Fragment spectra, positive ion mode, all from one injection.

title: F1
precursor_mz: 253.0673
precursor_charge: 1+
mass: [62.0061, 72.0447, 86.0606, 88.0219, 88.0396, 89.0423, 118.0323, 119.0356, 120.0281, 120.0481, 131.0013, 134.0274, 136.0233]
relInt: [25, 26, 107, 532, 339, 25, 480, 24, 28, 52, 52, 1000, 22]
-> Ion C8H17N2O3S2+, likely [M+H]+ of C8H16N2O3S2; structure open. Likely class: Carboxylic acids and derivatives. Confidence 0.99. Elutes at 2.7 min.
Assigned peaks: 86.0606: C4H8NO+ | 88.0219: C3H6NS+ | 88.0396: C3H6NO2+ | 118.0323: C4H8NOS+ | 120.0481: C4H10NOS+ | 134.0274: C4H8NO2S+
Possible structures for C8H16N2O3S2 [M+H]+ (probability): CC(=O)NCCSSCCC(N)C(=O)O (in silico), p=0.11 | something else, p=0.89

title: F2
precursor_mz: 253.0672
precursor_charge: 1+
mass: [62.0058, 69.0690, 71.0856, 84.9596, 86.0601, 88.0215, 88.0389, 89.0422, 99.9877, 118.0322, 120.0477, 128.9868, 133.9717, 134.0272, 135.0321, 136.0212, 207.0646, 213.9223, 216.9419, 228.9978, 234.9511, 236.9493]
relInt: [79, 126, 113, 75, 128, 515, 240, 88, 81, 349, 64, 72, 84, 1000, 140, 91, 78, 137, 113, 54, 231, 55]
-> Ion C8H17N2O3S2+, likely [M+H]+ of C8H16N2O3S2; structure open. Confidence 0.93. Elutes at 3.5 min.
Assigned peaks: 62.0058: CH4NS+ | 69.0690: C5H9+ | 71.0856: C5H11+ | 86.0601: C4H8NO+ | 88.0215: C3H6NS+ | 88.0389: C3H6NO2+ | 118.0322: C4H8NOS+ | 120.0477: C4H10NOS+ | 134.0272: C4H8NO2S+ | 136.0212: C7H6NS+
Possible structures for C8H16N2O3S2 [M+H]+ (probability): CC(=O)NCCSSCCC(N)C(=O)O (in silico), p=0.11 | something else, p=0.89

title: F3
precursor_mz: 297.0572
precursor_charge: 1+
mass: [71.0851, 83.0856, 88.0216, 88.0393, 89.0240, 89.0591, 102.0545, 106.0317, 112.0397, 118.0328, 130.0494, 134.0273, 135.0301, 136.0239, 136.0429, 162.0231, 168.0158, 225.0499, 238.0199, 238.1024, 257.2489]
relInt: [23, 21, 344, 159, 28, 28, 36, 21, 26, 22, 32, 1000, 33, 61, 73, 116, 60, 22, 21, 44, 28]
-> Ion C9H17N2O5S2+, likely [M+H]+ of C9H16N2O5S2; structure open. Likely class: Carboxylic acids and derivatives. Confidence 0.97. Elutes at 3.6 min.
Assigned peaks: 88.0216: C3H6NS+ | 88.0393: C3H6NO2+ | 134.0273: C4H8NO2S+ | 136.0239: C3H6NO5+ | 136.0429: C4H10NO2S+ | 162.0231: C5H8NO3S+ | 168.0158: C4H10NO2S2+
Possible structures for C9H16N2O5S2 [M+H]+ (probability): CNC(CSSCC(C(=O)O)N(C)C=O)C(=O)O (in silico), p=0.15 | something else, p=0.85

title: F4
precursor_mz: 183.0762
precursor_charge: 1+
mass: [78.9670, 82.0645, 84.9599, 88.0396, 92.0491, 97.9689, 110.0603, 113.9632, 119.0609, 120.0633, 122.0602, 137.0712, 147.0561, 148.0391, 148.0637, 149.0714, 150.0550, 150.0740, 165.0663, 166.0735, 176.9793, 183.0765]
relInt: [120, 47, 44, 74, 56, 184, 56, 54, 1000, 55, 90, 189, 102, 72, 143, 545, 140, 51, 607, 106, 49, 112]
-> Ion C8H11N2O3+, likely [M+H]+ of C8H10N2O3; structure open. Confidence 0.98. Elutes at 3.6 min.
Assigned peaks: 82.0645: C5H8N+ | 88.0396: C3H6NO2+ loss of C5H5NO | 92.0491: C6H6N+ loss of C2H5NO3 | 110.0603: C6H8NO+ loss of C2H3NO2 | 119.0609: C7H7N2+ loss of CH2O2 + H2O | 122.0602: C7H8NO+ loss of CH3NO2 | 137.0712: C7H9N2O+ loss of CH2O2 | 147.0561: C8H7N2O+ loss of 2 H2O | 148.0391: C8H6NO2+ loss of H2O + NH3 | 148.0637: C8H8N2O+• | 165.0663: C8H9N2O2+ loss of H2O | 166.0735: C8H10N2O2+• | 183.0765: C8H11N2O3+ (precursor)

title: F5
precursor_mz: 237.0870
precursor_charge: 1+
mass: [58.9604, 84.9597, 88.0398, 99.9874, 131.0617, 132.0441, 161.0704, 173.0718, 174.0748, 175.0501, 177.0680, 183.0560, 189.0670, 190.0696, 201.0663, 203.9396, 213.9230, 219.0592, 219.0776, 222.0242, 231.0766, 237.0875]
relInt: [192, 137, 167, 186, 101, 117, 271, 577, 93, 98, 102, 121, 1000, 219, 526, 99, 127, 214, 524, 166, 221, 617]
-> Ion C11H13N2O4+, likely [M+H]+ of C11H12N2O4; structure open. Confidence 0.98. Elutes at 5.4 min.
Assigned peaks: 88.0398: C3H6NO2+ | 132.0441: C8H6NO+ | 161.0704: C9H9N2O+ loss of C2H4O3 | 173.0718: C10H9N2O+ loss of CH2O2 + H2O | 175.0501: C9H7N2O2+ loss of C2H6O2 | 183.0560: C11H7N2O+ loss of 3 H2O | 189.0670: C10H9N2O2+ loss of CH4O2 | 201.0663: C11H9N2O2+ loss of 2 H2O | 219.0776: C11H11N2O3+ loss of H2O | 237.0875: C11H13N2O4+ (precursor)
Possible structures for C11H12N2O4 [M+H]+ (probability): OCC(O)C(O)c1nc(O)c2ccccc2n1 (in silico), p=0.10 | something else, p=0.90

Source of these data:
Sample origin: Pseudomonas protegens
Instrument: maXis
Preparation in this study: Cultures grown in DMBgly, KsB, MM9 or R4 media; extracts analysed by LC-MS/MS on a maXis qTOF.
Run details: medium: DMBgly; strain: Pf5
Title: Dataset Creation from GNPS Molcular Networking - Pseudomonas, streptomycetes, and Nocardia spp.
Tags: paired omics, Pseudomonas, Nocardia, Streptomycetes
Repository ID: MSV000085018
